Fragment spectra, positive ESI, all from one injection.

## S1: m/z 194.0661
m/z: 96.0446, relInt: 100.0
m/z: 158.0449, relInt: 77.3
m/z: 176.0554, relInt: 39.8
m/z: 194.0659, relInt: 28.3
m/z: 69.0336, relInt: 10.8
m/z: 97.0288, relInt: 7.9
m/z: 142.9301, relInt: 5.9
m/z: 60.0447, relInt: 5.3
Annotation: Likely formula C6H11NO6 ([M+H]+, ion C6H12NO6+). It comes off at 76 s.
Ranked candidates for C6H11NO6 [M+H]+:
- 0.23 Glucuronamide, NC(=O)C1OC(O)C(O)C(O)C1O
- 0.08 2-amino-2-deoxy-alpha-l-altropyranuronic acid, NC1C(O)OC(C(=O)O)C(O)C1O
- 0.05 5-amino-2,3,4-trihydroxy-6-oxohexanoic acid, NC(C=O)C(O)C(O)C(O)C(=O)O
- 0.04 3,4,5,6,7-pentahydroxyazepan-2-one, O=C1NC(O)C(O)C(O)C(O)C1O
- 0.60 something else
Fragment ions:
- 194.0659 C6H12NO6+ (precursor)
- 176.0554 C6H10NO5+
- 158.0449 C6H8NO4+
- 97.0288 C5H5O2+
- 96.0446 C5H6NO+
- 69.0336 C4H5O+
- 60.0447 C2H6NO+

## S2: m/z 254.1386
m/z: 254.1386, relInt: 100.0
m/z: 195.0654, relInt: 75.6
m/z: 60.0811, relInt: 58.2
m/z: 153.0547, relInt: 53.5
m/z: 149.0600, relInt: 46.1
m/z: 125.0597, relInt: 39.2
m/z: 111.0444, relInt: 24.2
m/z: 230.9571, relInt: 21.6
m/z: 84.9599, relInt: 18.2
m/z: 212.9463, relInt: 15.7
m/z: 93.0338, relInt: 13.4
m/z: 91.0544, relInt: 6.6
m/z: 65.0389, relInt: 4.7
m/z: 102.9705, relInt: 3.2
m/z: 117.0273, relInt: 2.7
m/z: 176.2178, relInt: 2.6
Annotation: Composition C13H20NO4+; not identified further. Likely class: Carboxylic acids and derivatives. It comes off at 286 s.
Fragment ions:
- 254.1386 C13H20NO4+ (precursor)
- 195.0654 C10H11O4+
- 153.0547 C8H9O3+
- 149.0600 C9H9O2+
- 125.0597 C7H9O2+
- 111.0444 C6H7O2+
- 93.0338 C6H5O+
- 91.0544 C7H7+
- 65.0389 C5H5+
- 60.0811 C3H10N+

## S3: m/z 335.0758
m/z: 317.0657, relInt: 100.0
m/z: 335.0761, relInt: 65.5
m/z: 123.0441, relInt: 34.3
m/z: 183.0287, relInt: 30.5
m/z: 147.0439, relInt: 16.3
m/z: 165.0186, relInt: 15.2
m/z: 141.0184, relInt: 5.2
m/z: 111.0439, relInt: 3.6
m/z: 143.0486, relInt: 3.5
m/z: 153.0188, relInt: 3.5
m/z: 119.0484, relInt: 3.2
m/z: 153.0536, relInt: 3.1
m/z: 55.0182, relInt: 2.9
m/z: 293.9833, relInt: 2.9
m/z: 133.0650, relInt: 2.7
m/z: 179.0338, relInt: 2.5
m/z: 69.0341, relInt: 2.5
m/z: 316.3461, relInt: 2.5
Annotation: Likely formula C16H14O8 ([M+H]+, ion C16H15O8+). It comes off at 538 s.
Ranked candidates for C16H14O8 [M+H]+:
- 0.14 O=C(O)c1c(O)cc(O)c2c1OC(c1ccc(O)c(O)c1)C(O)C2 (in silico)
- 0.86 something else
Fragment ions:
- 335.0761 C16H15O8+ (precursor)
- 317.0657 C16H13O7+
- 183.0287 C8H7O5+
- 165.0186 C8H5O4+
- 147.0439 C9H7O2+
- 141.0184 C6H5O4+
- 123.0441 C7H7O2+

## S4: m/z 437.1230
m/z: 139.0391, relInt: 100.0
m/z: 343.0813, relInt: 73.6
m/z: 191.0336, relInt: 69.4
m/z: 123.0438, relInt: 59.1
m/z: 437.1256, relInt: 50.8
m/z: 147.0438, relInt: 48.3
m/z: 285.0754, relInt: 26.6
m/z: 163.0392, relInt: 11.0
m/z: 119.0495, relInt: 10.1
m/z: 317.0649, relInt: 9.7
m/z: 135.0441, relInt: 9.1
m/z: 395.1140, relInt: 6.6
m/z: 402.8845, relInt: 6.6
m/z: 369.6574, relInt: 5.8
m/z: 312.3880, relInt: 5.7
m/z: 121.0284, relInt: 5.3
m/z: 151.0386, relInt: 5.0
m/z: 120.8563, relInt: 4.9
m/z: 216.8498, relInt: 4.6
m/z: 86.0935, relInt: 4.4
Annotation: Composition C24H21O8+; not identified further. Likely class: Flavonoids. It comes off at 937 s.
Fragment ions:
- 437.1256 C24H21O8+ (precursor)
- 395.1140 C22H19O7+
- 343.0813 C18H15O7+
- 285.0754 C16H13O5+
- 191.0336 C10H7O4+
- 163.0392 C9H7O3+
- 151.0386 C8H7O3+
- 147.0438 C9H7O2+
- 139.0391 C7H7O3+
- 135.0441 C8H7O2+
- 123.0438 C7H7O2+
- 121.0284 C7H5O2+
- 119.0495 C8H7O+

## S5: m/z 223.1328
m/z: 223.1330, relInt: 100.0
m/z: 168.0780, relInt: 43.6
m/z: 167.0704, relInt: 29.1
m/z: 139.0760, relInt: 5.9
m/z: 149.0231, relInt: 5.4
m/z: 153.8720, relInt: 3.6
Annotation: Likely formula C13H18O3 ([M+H]+, ion C13H19O3+). Likely class: Pyrans. It comes off at 1042 s.
Fragment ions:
- 223.1330 C13H19O3+ (precursor)
- 168.0780 C9H12O3+•
- 167.0704 C9H11O3+
- 139.0760 C8H11O2+

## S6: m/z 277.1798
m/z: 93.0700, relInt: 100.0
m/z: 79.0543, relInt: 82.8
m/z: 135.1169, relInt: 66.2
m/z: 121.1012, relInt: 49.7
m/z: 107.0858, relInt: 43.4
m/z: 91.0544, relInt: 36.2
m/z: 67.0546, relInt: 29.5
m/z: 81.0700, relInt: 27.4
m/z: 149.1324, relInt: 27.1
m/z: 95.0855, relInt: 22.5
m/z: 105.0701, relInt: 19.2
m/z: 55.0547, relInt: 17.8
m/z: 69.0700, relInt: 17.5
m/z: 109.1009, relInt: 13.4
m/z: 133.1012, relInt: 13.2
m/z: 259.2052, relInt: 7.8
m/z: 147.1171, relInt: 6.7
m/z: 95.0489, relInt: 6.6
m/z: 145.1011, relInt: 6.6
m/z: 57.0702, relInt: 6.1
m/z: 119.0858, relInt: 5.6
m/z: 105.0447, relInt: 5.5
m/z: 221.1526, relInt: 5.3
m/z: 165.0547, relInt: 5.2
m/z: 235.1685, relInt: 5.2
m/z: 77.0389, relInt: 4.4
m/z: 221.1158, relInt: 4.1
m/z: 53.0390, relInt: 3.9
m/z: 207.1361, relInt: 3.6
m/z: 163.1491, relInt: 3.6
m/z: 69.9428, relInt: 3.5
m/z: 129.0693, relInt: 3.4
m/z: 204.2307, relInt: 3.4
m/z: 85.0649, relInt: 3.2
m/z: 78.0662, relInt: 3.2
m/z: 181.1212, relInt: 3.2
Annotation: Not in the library, but it fragments like Oxandrolone (CC12COC(=O)CC1CCC1C2CCC2(C)C1CCC2(C)O) offset by -30.0470 = -C2H6. That gives C17H24O3 ([M+H]+). The scaffold is a hypothesis. It comes off at 1068 s.
Fragment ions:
- 149.1324 C11H17+
- 147.1171 C11H15+
- 145.1011 C11H13+
- 135.1169 C10H15+
- 133.1012 C10H13+
- 129.0693 C10H9+
- 121.1012 C9H13+
- 119.0858 C9H11+
- 109.1009 C8H13+
- 107.0858 C8H11+
- 105.0701 C8H9+
- 95.0855 C7H11+
- 93.0700 C7H9+
- 91.0544 C7H7+
- 81.0700 C6H9+
- 79.0543 C6H7+
- 77.0389 C6H5+
- 69.0700 C5H9+
- 67.0546 C5H7+
- 55.0547 C4H7+
- 53.0390 C4H5+

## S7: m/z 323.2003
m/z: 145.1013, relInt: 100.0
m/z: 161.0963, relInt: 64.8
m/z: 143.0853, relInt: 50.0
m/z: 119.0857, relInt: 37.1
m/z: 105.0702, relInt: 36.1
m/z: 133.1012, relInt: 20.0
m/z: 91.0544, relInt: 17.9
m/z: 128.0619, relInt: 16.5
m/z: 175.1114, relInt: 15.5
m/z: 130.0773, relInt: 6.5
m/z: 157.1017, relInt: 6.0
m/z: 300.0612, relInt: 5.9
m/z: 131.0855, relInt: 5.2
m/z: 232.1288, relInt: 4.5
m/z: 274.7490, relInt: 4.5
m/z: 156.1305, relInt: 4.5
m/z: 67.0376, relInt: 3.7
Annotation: Composition C22H27O2+; not identified further. It comes off at 1119 s.
Fragment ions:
- 175.1114 C12H15O+
- 161.0963 C11H13O+
- 157.1017 C12H13+
- 145.1013 C11H13+
- 143.0853 C11H11+
- 133.1012 C10H13+
- 131.0855 C10H11+
- 128.0619 C10H8+•
- 119.0857 C9H11+
- 105.0702 C8H9+
- 91.0544 C7H7+

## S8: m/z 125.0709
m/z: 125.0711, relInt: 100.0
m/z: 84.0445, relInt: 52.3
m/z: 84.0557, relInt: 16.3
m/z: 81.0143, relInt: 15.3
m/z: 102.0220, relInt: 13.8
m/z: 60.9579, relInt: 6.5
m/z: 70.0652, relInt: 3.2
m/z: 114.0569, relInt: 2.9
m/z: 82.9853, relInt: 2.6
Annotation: Composition C6H9N2O+; not identified further. It comes off at 1364 s.
Fragment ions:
- 125.0711 C6H9N2O+ (precursor)
- 84.0445 C4H6NO+
- 70.0652 C4H8N+

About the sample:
Organism: Camellia sinensis
Acquired on: Thermo Q-Exactive Focus
Time: 1 years storage
Treatment: Pu-erh tea
Material: dark tea leaves
Factory: Yunnan Xiaguan Tea Factory Tuocha (Group) Co. Ltd
Data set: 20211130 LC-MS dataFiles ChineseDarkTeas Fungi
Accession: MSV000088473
